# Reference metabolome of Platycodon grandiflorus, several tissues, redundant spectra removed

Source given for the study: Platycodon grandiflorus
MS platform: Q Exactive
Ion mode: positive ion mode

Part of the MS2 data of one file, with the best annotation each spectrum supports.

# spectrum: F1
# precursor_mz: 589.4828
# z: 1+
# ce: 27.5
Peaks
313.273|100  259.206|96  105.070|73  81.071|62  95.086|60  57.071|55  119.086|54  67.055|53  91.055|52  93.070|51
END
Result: Ion C37H65O5+, likely [M+H]+ of C37H64O5; structure open. Class: Glycerolipids. Confidence 0.91.
Fragment ions: 57.071: C4H9+; 67.055: C5H7+; 81.071: C6H9+; 91.055: C7H7+; 93.070: C7H9+; 95.086: C7H11+; 105.070: C8H9+; 119.086: C9H11+; 259.206: C18H27O+; 313.273: C19H37O3+

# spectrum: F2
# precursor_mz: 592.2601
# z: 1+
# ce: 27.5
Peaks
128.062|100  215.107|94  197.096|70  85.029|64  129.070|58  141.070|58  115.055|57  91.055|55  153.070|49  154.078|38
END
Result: Ion C26H42NO14+, likely [M+NH4]+ of C26H38O14; structure open. Confidence 0.98.
Fragment ions: 85.029: C4H5O2+; 91.055: C7H7+; 115.055: C9H7+; 128.062: C10H8+•; 129.070: C10H9+; 141.070: C11H9+; 153.070: C12H9+; 154.078: C12H10+•; 197.096: C14H13O+; 215.107: C14H15O2+

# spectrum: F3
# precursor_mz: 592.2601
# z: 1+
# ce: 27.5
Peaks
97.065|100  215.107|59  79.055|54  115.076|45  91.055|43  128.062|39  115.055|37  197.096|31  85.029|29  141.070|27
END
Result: Ion C26H42NO14+, likely [M+NH4]+ of C26H38O14; structure open. Confidence 0.97.
Fragment ions: 79.055: C6H7+; 85.029: C4H5O2+; 91.055: C7H7+; 97.065: C6H9O+; 115.055: C9H7+; 115.076: C6H11O2+; 128.062: C10H8+•; 141.070: C11H9+; 197.096: C14H13O+; 215.107: C14H15O2+

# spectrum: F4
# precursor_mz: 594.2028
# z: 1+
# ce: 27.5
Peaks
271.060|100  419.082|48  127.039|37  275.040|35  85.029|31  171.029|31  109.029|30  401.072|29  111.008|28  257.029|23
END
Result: Best ion formula, uncertain: C24H36NO16+. Confidence 0.63.
Fragment ions: 85.029: C4H5O2+; 109.029: C6H5O2+; 111.008: C5H3O3+; 127.039: C6H7O3+; 171.029: C7H7O5+; 257.029: C10H9O8+; 271.060: C15H11O5+; 275.040: C10H11O9+; 401.072: C16H17O12+; 419.082: C16H19O13+

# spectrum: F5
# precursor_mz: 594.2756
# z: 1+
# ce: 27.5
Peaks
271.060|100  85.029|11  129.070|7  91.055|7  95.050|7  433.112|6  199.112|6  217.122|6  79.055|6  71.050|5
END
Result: Ion C26H44NO14+, likely [M+NH4]+ of C26H40O14; structure open. Confidence 0.93.
Fragment ions: 71.050: C4H7O+; 79.055: C6H7+; 85.029: C4H5O2+; 91.055: C7H7+; 95.050: C6H7O+; 129.070: C10H9+; 199.112: C14H15O+; 217.122: C14H17O2+; 271.060: C15H11O5+

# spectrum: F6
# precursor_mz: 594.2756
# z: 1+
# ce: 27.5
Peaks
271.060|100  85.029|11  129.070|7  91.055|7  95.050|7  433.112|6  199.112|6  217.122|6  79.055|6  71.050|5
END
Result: Ion C26H44NO14+, likely [M+NH4]+ of C26H40O14; structure open. Confidence 0.93.
Fragment ions: 71.050: C4H7O+; 79.055: C6H7+; 85.029: C4H5O2+; 91.055: C7H7+; 95.050: C6H7O+; 129.070: C10H9+; 199.112: C14H15O+; 217.122: C14H17O2+; 271.060: C15H11O5+

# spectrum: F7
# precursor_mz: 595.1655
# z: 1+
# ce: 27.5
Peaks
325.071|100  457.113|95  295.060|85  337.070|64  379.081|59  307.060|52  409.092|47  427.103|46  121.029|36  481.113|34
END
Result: [M+H]+ of Vicenin 2 (C27H30O15); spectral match. C1(O)C(O)C(CO)OC(c2c(O)c(C3OC(CO)C(O)C(O)C3O)c3oc(-c4ccc(O)cc4)cc(=O)c3c2O)C1O Could also be 5,7-dihydroxy-3-(4-hydroxyphenyl)-6,8-bis[3,4,5-trihydroxy-6-(hydroxymethyl)oxan-2-yl]chromen-4-one (O=c1c(-c2ccc(O)cc2)coc2c(C3OC(CO)C(O)C(O)C3O)c(O)c(C3OC(CO)C(O)C(O)C3O)c(O)c12).
Fragment ions: 121.029: C7H5O2+; 295.060: C17H11O5+; 307.060: C18H11O5+; 325.071: C18H13O6+; 337.070: C19H13O6+; 427.103: C22H19O9+; 457.113: C23H21O10+; 481.113: C25H21O10+

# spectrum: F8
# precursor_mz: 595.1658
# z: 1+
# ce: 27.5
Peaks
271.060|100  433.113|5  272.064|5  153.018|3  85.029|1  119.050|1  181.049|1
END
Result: Ion formula C27H31O15+; adduct and structure open. Confidence 1.00.
Fragment ions: 271.060: C15H11O5+; 433.113: C21H21O10+
Possible structures for C27H31O15 [M]+ (probability): Pelargonidin-3,5-di-beta-D-glucoside, OCC1OC(Oc2cc3c(OC4OC(CO)C(O)C(O)C4O)cc(O)cc3[o+]c2-c2ccc(O)cc2)C(O)C(O)C1O 10%; other 90%

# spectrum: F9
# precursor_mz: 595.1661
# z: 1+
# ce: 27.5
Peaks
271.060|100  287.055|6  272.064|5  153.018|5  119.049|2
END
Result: Ion formula C27H31O15+; adduct and structure open. Class: Flavonoids. Confidence 1.00.
Fragment ions: 153.018: C7H5O4+; 271.060: C15H11O5+; 287.055: C15H11O6+

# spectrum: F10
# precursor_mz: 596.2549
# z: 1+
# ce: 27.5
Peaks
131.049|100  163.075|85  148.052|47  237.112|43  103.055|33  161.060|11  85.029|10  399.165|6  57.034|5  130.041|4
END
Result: Ion C25H42NO15+, likely [M+NH4]+ of C25H38O15; structure open. Confidence 0.99.
Fragment ions: 57.034: C3H5O+; 85.029: C4H5O2+; 103.055: C8H7+; 131.049: C9H7O+; 148.052: C9H8O2+•; 161.060: C10H9O2+; 163.075: C10H11O2+; 237.112: C13H17O4+; 399.165: C19H27O9+

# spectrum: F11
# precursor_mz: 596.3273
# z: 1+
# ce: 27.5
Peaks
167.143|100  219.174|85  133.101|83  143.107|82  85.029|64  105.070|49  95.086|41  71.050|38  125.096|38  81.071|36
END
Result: Ion C27H50NO13+, likely [M+NH4]+ of C27H46O13; structure open. Confidence 0.98.
Fragment ions: 71.050: C4H7O+; 81.071: C6H9+; 85.029: C4H5O2+; 95.086: C7H11+; 105.070: C8H9+; 125.096: C8H13O+; 133.101: C10H13+; 143.107: C8H15O2+; 167.143: C11H19O+; 219.174: C15H23O+

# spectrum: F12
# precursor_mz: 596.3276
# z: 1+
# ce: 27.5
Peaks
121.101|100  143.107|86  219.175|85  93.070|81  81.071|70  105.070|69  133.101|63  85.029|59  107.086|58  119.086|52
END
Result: Ion C27H50NO13+, likely [M+NH4]+ of C27H46O13; structure open. Confidence 0.95.
Fragment ions: 81.071: C6H9+; 85.029: C4H5O2+; 93.070: C7H9+; 105.070: C8H9+; 107.086: C8H11+; 119.086: C9H11+; 121.101: C9H13+; 133.101: C10H13+; 143.107: C8H15O2+; 219.175: C15H23O+

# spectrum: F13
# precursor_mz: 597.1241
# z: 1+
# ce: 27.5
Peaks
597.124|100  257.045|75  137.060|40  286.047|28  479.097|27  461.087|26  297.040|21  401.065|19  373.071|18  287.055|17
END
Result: Ion C29H25O14+, likely [M+H]+ of C29H24O14; structure open. Confidence 0.95.
Fragment ions: 137.060: C8H9O2+; 257.045: C14H9O5+; 286.047: C15H10O6+•; 297.040: C16H9O6+; 373.071: C22H13O6+; 401.065: C23H13O7+; 461.087: C25H17O9+; 479.097: C25H19O10+; 597.124: precursor

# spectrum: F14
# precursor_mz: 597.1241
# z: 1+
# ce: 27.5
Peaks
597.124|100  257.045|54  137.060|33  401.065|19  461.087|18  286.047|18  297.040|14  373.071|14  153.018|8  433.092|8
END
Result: Ion C29H25O14+, likely [M+H]+ of C29H24O14; structure open. Confidence 0.95.
Fragment ions: 137.060: C8H9O2+; 153.018: C7H5O4+; 257.045: C14H9O5+; 286.047: C15H10O6+•; 297.040: C16H9O6+; 373.071: C22H13O6+; 401.065: C23H13O7+; 433.092: C24H17O8+; 461.087: C25H17O9+; 597.124: precursor

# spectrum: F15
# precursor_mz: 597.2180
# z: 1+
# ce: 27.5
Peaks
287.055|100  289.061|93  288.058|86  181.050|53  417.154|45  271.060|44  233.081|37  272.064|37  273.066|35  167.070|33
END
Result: Ion C28H37O14+, likely [M+H]+ of C28H36O14; structure open. Confidence 0.99.
Fragment ions: 167.070: C9H11O3+; 181.050: C9H9O4+; 233.081: C13H13O4+; 271.060: C15H11O5+; 287.055: C15H11O6+; 417.154: C22H25O8+
Possible structures for C28H36O14 [M+H]+ (probability): COc1cc(C2OCC(C(=O)c3c(OC)cc(OC4OC(CO)C(O)C(O)C4O)cc3OC)C2CO)cc(OC)c1O 7%; COc1cc(C2OCC3(OC4OC(CO)C(O)C(O)C4O)C(c4cc(OC)c(O)c(OC)c4)OCC23)cc(OC)c1O 4%; COc1cc(C2(O)OCC3C(c4cc(OC)c(OC5OC(CO)C(O)C(O)C5O)c(OC)c4)OCC32)cc(OC)c1O 3%; other 86%

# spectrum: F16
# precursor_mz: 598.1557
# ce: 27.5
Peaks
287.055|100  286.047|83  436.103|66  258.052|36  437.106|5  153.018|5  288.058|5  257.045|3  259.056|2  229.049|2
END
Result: No confident match or formula.

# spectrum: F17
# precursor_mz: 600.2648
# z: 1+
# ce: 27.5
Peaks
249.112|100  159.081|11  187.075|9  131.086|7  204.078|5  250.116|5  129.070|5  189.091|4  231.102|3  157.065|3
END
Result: Ion C28H42NO13+, likely [M+NH4]+ of C28H38O13; structure open. Class: Lignan glycosides. Confidence 1.00.
Fragment ions: 129.070: C10H9+; 131.086: C10H11+; 159.081: C11H11O+; 187.075: C12H11O2+; 249.112: C14H17O4+
Possible structures for C28H38O13 [M+NH4]+ (probability): Lyoniresinol 9'-glucoside, COc1cc(C2c3c(cc(OC)c(O)c3OC)CC(CO)C2COC2OC(CO)C(O)C(O)C2O)cc(OC)c1O 26%; Lyoniresinol 9-glucoside, COc1cc(C2c3c(cc(OC)c(O)c3OC)CC(COC3OC(CO)C(O)C(O)C3O)C2CO)cc(OC)c1O 7%; other 67%

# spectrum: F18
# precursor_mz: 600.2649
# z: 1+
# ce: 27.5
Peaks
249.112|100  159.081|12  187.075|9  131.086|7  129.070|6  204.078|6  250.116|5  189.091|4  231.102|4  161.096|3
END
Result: Ion C28H42NO13+, likely [M+NH4]+ of C28H38O13; structure open. Confidence 1.00.
Fragment ions: 129.070: C10H9+; 131.086: C10H11+; 159.081: C11H11O+; 187.075: C12H11O2+; 189.091: C12H13O2+; 249.112: C14H17O4+
Possible structures for C28H38O13 [M+NH4]+ (probability): Lyoniresinol 9'-glucoside, COc1cc(C2c3c(cc(OC)c(O)c3OC)CC(CO)C2COC2OC(CO)C(O)C(O)C2O)cc(OC)c1O 26%; Lyoniresinol 9-glucoside, COc1cc(C2c3c(cc(OC)c(O)c3OC)CC(COC3OC(CO)C(O)C(O)C3O)C2CO)cc(OC)c1O 7%; other 67%

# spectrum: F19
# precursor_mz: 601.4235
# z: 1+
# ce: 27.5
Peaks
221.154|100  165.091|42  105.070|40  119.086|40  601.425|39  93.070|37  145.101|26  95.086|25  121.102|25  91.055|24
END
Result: Ion formula C40H57O4+; adduct and structure open. Confidence 0.98.
Fragment ions: 91.055: C7H7+; 93.070: C7H9+; 95.086: C7H11+; 105.070: C8H9+; 119.086: C9H11+; 121.102: C9H13+; 145.101: C11H13+; 165.091: C10H13O2+; 221.154: C14H21O2+; 601.425: precursor

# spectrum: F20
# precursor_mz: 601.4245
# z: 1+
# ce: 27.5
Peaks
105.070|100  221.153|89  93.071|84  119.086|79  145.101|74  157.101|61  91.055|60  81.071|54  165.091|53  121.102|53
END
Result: Ion formula C40H57O4+; adduct and structure open. Confidence 0.99.
Fragment ions: 81.071: C6H9+; 91.055: C7H7+; 93.071: C7H9+; 105.070: C8H9+; 119.086: C9H11+; 121.102: C9H13+; 145.101: C11H13+; 157.101: C12H13+; 165.091: C10H13O2+; 221.153: C14H21O2+

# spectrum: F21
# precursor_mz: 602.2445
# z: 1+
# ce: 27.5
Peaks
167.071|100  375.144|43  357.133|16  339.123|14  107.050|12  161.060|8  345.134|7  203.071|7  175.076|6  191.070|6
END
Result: Ion C27H40NO14+, likely [M+NH4]+ of C27H36O14; structure open. Confidence 0.94.
Fragment ions: 107.050: C7H7O+; 161.060: C10H9O2+; 167.071: C9H11O3+; 175.076: C11H11O2+; 191.070: C11H11O3+; 203.071: C12H11O3+; 345.134: C19H21O6+; 375.144: C20H23O7+

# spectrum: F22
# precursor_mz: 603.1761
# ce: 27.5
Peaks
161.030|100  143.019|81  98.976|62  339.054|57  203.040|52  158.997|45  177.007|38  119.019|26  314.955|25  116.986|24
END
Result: No annotation.

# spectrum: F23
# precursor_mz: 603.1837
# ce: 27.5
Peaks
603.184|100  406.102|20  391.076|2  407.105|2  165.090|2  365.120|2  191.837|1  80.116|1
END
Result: Unknown.

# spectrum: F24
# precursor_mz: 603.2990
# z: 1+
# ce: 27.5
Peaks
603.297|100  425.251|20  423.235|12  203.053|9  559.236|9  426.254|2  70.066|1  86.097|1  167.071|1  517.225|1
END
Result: Ion C27H48NaO13+, likely [M+Na]+ of C27H48O13; structure open. Confidence 0.91.
Fragment ions: 167.071: C9H11O3+; 203.053: C6H12NaO6+; 423.235: C21H36NaO7+; 425.251: C21H38NaO7+; 559.236: C24H40NaO13+ loss of C3H8; 603.297: precursor
Possible structures for C27H48O13 [M+Na]+ (probability): C=CC(C)(CCC=C(C)CCC(OC1OC(CO)C(O)C(O)C1O)C(C)(C)O)OC1OC(CO)C(O)C(O)C1O (in silico) 13%; C=CC(C)(CCC=C(C)CCC(O)C(C)(C)OC1OC(CO)C(O)C(O)C1O)OC1OC(CO)C(O)C(O)C1O (in silico) 5%; other 82%

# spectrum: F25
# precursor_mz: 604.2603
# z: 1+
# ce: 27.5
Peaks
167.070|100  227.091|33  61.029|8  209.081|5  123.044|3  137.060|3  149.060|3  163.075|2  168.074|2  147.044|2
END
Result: Ion C27H42NO14+, likely [M+NH4]+ of C27H38O14; structure open. Confidence 0.96.
Fragment ions: 61.029: C2H5O2+; 167.070: C9H11O3+; 209.081: C11H13O4+; 227.091: C11H15O5+
Possible structures for C27H38O14 [M+NH4]+ (probability): COc1cc(C(OC2OC(CO)C(O)C(O)C2O)C(CO)Oc2c(OC)cc(CC(O)CO)cc2OC)ccc1O (in silico) 14%; COc1cc(C(O)C(CO)Oc2c(OC)cc(CC(O)CO)cc2OC)ccc1OC1OC(CO)C(O)C(O)C1O (in silico) 4%; other 82%

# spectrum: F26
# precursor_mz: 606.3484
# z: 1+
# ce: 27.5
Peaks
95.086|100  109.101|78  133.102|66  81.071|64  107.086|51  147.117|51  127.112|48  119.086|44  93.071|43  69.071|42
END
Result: Ion C29H52NO12+, likely [M+NH4]+ of C29H48O12; structure open. Confidence 0.91.
Fragment ions: 69.071: C5H9+; 81.071: C6H9+; 93.071: C7H9+; 95.086: C7H11+; 107.086: C8H11+; 109.101: C8H13+; 119.086: C9H11+; 127.112: C8H15O+; 133.102: C10H13+; 147.117: C11H15+

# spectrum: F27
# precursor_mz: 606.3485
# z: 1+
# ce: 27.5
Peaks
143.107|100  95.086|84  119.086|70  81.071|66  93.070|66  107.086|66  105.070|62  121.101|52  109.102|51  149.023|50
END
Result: Ion C29H52NO12+, likely [M+NH4]+ of C29H48O12; structure open. Confidence 0.93.
Fragment ions: 81.071: C6H9+; 93.070: C7H9+; 95.086: C7H11+; 105.070: C8H9+; 107.086: C8H11+; 109.102: C8H13+; 119.086: C9H11+; 121.101: C9H13+; 143.107: C8H15O2+; 149.023: C8H5O3+

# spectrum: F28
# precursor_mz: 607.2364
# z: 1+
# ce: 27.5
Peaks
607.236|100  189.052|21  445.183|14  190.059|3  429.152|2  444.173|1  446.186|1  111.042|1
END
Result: Ion C28H40NaO13+, likely [M+Na]+ of C28H40O13; structure open. Confidence 0.97.
Fragment ions: 189.052: C9H10NaO3+; 429.152: C21H26NaO8+; 445.183: C22H30NaO8+; 607.236: precursor
Possible structures for C28H40O13 [M+Na]+ (probability): COc1cc(CC(CO)C(CO)Cc2cc(OC)c(OC3OC(CO)C(O)C(O)C3O)c(OC)c2)cc(OC)c1O 45%; COCC(Cc1cc(OC)c(O)c(OC)c1)C(COC1OC(CO)C(O)C(O)C1O)Cc1cc(O)c(O)c(OC)c1 4%; COc1cc(CC(CO)C(COC2OC(CO)C(O)C(O)C2O)Cc2cc(OC)c(O)c(OC)c2)cc(OC)c1O 3%; other 48%

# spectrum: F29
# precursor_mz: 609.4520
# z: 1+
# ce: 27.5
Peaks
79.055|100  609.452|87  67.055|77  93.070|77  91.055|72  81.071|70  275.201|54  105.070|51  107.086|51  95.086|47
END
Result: Ion formula C39H61O5+; adduct and structure open. Confidence 0.93.
Fragment ions: 67.055: C5H7+; 79.055: C6H7+; 81.071: C6H9+; 91.055: C7H7+; 93.070: C7H9+; 95.086: C7H11+; 105.070: C8H9+; 107.086: C8H11+; 275.201: C18H27O2+; 609.452: precursor

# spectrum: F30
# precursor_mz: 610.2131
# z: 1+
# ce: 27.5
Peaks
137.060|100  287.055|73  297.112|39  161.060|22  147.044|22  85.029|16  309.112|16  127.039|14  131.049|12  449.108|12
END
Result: Ion C28H36NO14+, likely [M+NH4]+ of C28H32O14; structure open. Confidence 0.96.
Fragment ions: 85.029: C4H5O2+; 127.039: C6H7O3+; 131.049: C9H7O+; 137.060: C8H9O2+; 147.044: C9H7O2+; 161.060: C10H9O2+; 287.055: C15H11O6+; 297.112: C18H17O4+; 309.112: C19H17O4+; 449.108: C21H21O11+

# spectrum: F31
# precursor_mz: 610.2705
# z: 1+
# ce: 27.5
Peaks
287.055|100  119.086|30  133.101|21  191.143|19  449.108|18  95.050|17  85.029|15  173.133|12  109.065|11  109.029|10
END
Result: Best ion formula, uncertain: C26H44NO15+. Confidence 0.82.
Fragment ions: 85.029: C4H5O2+; 95.050: C6H7O+; 109.029: C6H5O2+; 109.065: C7H9O+; 119.086: C9H11+; 133.101: C10H13+; 173.133: C13H17+; 191.143: C13H19O+; 287.055: C15H11O6+

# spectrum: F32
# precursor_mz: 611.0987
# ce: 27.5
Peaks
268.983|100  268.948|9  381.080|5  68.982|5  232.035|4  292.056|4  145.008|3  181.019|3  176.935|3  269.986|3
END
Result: Not annotated.

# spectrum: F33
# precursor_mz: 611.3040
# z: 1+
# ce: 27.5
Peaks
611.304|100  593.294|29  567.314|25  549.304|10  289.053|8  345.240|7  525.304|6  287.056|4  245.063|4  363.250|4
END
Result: Ion C29H48NaO12+, likely [M+Na]+ of C29H48O12; structure open. Confidence 0.93.
Fragment ions: 245.063: C8H14NaO7+; 287.056: C15H11O6+; 345.240: C20H34NaO3+; 363.250: C20H36NaO4+; 525.304: C26H46NaO9+ loss of C3H2O3; 549.304: C28H46NaO9+ loss of CH2O3; 567.314: C28H48NaO10+ loss of CO2; 593.294: C29H46NaO11+ loss of H2O; 611.304: precursor

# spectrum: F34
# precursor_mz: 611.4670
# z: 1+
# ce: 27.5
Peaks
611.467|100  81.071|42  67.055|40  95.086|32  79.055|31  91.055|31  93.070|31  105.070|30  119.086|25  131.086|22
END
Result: Ion formula C39H63O5+; adduct and structure open. Confidence 0.99.
Fragment ions: 67.055: C5H7+; 79.055: C6H7+; 81.071: C6H9+; 91.055: C7H7+; 93.070: C7H9+; 95.086: C7H11+; 105.070: C8H9+; 119.086: C9H11+; 131.086: C10H11+; 611.467: precursor

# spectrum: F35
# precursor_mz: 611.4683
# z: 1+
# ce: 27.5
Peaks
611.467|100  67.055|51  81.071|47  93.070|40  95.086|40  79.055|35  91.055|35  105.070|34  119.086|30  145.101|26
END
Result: Ion formula C39H63O5+; adduct and structure open. Confidence 0.99.
Fragment ions: 67.055: C5H7+; 79.055: C6H7+; 81.071: C6H9+; 91.055: C7H7+; 93.070: C7H9+; 95.086: C7H11+; 105.070: C8H9+; 119.086: C9H11+; 145.101: C11H13+; 611.467: precursor

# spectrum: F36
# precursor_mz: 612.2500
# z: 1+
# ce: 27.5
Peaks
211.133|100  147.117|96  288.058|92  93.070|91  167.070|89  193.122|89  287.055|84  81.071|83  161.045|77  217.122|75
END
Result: Best ion formula, uncertain: C25H42NO16+. Confidence 0.80.
Fragment ions: 81.071: C6H9+; 93.070: C7H9+; 147.117: C11H15+; 161.045: C6H9O5+; 167.070: C9H11O3+; 193.122: C12H17O2+; 211.133: C12H19O3+; 217.122: C14H17O2+; 287.055: C15H11O6+

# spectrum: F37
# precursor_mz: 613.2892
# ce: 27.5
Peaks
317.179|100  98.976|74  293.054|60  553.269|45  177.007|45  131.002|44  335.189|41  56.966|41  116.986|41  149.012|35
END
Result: No confident match or formula.

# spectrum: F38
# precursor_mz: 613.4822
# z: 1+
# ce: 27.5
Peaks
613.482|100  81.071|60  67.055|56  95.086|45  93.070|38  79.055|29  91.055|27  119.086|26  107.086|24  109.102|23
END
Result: Ion C39H65O5+, likely [M+H]+ of C39H64O5; structure open. Confidence 0.98.
Fragment ions: 67.055: C5H7+; 79.055: C6H7+; 81.071: C6H9+; 91.055: C7H7+; 93.070: C7H9+; 95.086: C7H11+; 107.086: C8H11+; 109.102: C8H13+; 119.086: C9H11+; 613.482: precursor
